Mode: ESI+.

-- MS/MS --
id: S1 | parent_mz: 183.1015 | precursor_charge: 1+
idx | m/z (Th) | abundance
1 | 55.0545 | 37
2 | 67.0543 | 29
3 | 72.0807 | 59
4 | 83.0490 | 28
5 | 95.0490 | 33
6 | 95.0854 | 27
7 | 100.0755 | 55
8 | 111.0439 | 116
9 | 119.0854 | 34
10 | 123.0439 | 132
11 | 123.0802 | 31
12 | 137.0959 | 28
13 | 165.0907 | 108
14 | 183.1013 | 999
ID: Ion formula C10H15O3+; adduct and structure open. Retention 235 s.

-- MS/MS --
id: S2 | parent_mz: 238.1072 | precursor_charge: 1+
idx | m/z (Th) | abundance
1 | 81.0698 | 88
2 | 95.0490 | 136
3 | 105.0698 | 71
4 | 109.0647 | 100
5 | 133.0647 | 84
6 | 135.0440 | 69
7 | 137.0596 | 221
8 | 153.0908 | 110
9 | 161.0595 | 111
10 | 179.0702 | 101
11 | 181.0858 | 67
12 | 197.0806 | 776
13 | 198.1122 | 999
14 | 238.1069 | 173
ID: Ion formula C12H16NO4+; adduct and structure open. Retention 239 s.

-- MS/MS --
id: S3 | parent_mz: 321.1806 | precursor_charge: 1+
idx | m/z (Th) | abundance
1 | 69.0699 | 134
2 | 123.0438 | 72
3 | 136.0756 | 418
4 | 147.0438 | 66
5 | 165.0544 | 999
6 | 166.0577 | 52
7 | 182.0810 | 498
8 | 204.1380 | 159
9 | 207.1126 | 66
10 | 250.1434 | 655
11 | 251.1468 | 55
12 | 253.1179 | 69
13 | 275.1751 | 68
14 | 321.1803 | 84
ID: C17H25N2O4+; most likely C17H24N2O4 as [M+H]+. No structure assigned. Retention 236 s.
Candidates for C17H24N2O4 [M+H]+, with the chance of each: CC(C)=CCOc1ccc(CC(NC(=O)C(C)N)C(=O)O)cc1 (in silico), p=0.15 | other, p=0.85

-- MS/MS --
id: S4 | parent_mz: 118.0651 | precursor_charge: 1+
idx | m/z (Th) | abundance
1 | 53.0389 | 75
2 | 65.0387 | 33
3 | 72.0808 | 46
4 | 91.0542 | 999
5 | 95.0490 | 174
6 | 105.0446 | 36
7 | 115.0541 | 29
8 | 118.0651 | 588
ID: Ion formula C8H8N+; adduct and structure open. Retention 238 s.

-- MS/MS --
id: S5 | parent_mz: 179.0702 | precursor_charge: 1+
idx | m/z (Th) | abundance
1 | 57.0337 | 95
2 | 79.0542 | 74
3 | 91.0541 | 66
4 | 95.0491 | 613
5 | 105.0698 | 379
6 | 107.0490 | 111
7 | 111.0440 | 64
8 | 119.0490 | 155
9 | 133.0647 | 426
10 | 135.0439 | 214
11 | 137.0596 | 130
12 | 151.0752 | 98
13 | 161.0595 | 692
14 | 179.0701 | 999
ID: Ion formula C10H11O3+; adduct and structure open. Retention 238 s.

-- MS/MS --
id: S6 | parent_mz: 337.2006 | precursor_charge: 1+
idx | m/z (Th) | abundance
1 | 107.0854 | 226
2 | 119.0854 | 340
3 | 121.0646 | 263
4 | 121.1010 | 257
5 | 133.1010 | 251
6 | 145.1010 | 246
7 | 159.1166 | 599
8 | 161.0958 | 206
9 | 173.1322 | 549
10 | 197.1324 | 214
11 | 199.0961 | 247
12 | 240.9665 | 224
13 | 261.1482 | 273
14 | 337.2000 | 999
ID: Ion formula C19H29O5+; adduct and structure open. Retention 234 s.

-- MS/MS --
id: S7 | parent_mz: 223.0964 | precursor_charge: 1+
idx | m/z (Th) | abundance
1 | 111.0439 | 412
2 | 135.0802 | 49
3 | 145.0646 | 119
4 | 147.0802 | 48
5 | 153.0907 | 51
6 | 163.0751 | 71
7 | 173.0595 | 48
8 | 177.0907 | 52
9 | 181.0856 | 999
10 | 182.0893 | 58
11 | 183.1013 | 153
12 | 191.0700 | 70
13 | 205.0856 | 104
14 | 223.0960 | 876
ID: Ion formula C12H15O4+; adduct and structure open. Retention 238 s.

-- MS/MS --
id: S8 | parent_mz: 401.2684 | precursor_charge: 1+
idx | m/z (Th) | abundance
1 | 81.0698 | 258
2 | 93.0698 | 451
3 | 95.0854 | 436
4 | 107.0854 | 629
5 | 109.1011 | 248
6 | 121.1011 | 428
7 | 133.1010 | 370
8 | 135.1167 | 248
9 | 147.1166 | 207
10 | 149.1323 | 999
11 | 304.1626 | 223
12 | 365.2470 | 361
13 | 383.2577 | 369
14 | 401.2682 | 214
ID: Level 3: related to the [M+H-H2O]+ ion of terpestacin, CC1=CCC2(C)C(=O)C(O)=C(C(C)CO)C2CC=C(C)C(O)CCC(C)=CCC1, with +O (+15.9949 Da). Ion formula C25H37O4+. Treat the relationship as a lead only. Retention 240 s.

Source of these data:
Source: Alternaria
MS platform: Q Exactive
Study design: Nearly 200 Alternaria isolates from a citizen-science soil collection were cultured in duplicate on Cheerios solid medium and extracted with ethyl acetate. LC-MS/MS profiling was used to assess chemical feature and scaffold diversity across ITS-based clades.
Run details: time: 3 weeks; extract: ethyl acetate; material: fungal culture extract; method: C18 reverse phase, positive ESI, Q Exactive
Study: Chemical and Genetic Fungal Diversity
